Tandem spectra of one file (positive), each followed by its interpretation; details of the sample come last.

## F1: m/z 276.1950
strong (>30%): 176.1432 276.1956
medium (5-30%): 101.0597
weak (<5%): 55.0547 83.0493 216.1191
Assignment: Ion formula C17H26NO2+; adduct and structure open. Estimated probability 0.99. It comes off at 3.5 min.
Peak formulas, by exact mass: 55.0547 C4H7+ | 83.0493 C5H7O+ (C12H19NO lost) | 101.0597 C5H9O2+ (C12H17N lost) | 176.1432 C12H18N+ (C5H8O2 lost) | 276.1956 C17H26NO2+ precursor

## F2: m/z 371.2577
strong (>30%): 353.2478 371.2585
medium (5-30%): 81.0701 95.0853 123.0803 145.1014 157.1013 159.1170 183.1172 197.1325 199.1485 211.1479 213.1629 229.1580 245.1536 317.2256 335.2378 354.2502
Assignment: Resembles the [M+H-H2O]+ spectrum of Hyodeoxycholic acid (CC(CCC(=O)O)C1CCC2C3CC(O)C4CC(O)CCC4(C)C3CCC12C, m/z 375.2894); the precursor differs by -H4. Ion formula C24H35O3+. The link is tentative. It comes off at 3.6 min.
Peak formulas, by exact mass: 81.0701 C6H9+ | 95.0853 C7H11+ | 145.1014 C11H13+ | 157.1013 C12H13+ | 159.1170 C12H15+ | 183.1172 C14H15+ (C10H20O3 lost) | 197.1325 C15H17+ (C9H18O3 lost) | 199.1485 C15H19+ (C9H16O3 lost) | 211.1479 C16H19+ (C8H16O3 lost) | 213.1629 C16H21+ (C8H14O3 lost) | 229.1580 C16H21O+ (C8H14O2 lost) | 245.1536 C16H21O2+ (C8H14O lost) | 317.2256 C24H29+ (3 H2O lost) | 335.2378 C24H31O+ (2 H2O lost) | 353.2478 C24H33O2+ (H2O lost) | 371.2585 C24H35O3+ precursor

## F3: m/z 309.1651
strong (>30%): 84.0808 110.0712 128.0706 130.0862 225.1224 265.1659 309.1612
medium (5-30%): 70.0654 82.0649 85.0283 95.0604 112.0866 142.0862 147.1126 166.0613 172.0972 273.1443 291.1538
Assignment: C12H25N2O7+; most likely C12H24N2O7 as [M+H]+. No structure assigned. Estimated probability 0.97. It comes off at 0.3 min.
Ranked candidates for C12H24N2O7 [M+H]+: fructosyl-lysine, NC(CCCCNCC(=O)C(O)C(O)C(O)CO)C(=O)O (28%) | NCCCCC(NCC(=O)C(O)C(O)C(O)CO)C(=O)O (8%) | NCCCCC(NCC1(O)OC(CO)C(O)C1O)C(=O)O (7%) | e-Fructoselysine, NC(CCCCNCC1(O)OC(CO)C(O)C1O)C(=O)O (5%) | Glucoselysine, NC(CCCCNC1C(O)OC(CO)C(O)C1O)C(=O)O (3%) | not listed (49%)
Peak formulas, by exact mass: 70.0654 C4H8N+ | 82.0649 C5H8N+ | 84.0808 C5H10N+ | 85.0283 C4H5O2+ | 95.0604 C5H7N2+ | 128.0706 C6H10NO2+ (C6H15NO5 lost) | 130.0862 C6H12NO2+ (C6H13NO5 lost) | 142.0862 C7H12NO2+ (C5H13NO5 lost) | 147.1126 C6H15N2O2+ (C6H10O5 lost) | 172.0972 C8H14NO3+ (C4H11NO4 lost) | 225.1224 C11H17N2O3+ (CH8O4 lost) | 273.1443 C12H21N2O5+ (2 H2O lost) | 291.1538 C12H23N2O6+ (H2O lost)

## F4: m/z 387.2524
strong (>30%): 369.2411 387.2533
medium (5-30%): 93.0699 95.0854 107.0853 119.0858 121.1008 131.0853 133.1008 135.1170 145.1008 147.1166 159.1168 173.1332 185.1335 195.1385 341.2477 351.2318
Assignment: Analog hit: Muricholic acid | CC(CCC(=O)O)C1CCC2C3C(O)C(O)C4CC(O)CCC4(C)C3CCC12C | [M+H-2H2O]+ | delta +13.9793 | +O -H2. That gives C24H35O4+. The link is tentative. It comes off at 4.8 min.
Peak formulas, by exact mass: 93.0699 C7H9+ | 95.0854 C7H11+ | 107.0853 C8H11+ | 119.0858 C9H11+ | 121.1008 C9H13+ | 131.0853 C10H11+ | 133.1008 C10H13+ | 135.1170 C10H15+ | 145.1008 C11H13+ | 147.1166 C11H15+ | 159.1168 C12H15+ | 173.1332 C13H17+ | 195.1385 C12H19O2+ (C12H16O2 lost) | 351.2318 C24H31O2+ (2 H2O lost) | 369.2411 C24H33O3+ (H2O lost) | 387.2533 C24H35O4+ precursor

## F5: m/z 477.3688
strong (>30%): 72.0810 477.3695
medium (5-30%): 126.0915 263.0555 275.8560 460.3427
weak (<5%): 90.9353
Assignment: Ion formula C28H49N2O4+; adduct and structure open. Estimated probability 0.99. It comes off at 3.8 min.
Peak formulas, by exact mass: 72.0810 C4H10N+ | 126.0915 C7H12NO+ | 460.3427 C28H46NO4+ (NH3 lost) | 477.3695 C28H49N2O4+ precursor

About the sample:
Species: Rattus
MS platform: Q Exactive
Preparation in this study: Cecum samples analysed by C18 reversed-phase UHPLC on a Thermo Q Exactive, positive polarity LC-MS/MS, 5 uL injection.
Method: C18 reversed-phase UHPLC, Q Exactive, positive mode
Material: cecum
Data set: SEED - Rat Cecum
MassIVE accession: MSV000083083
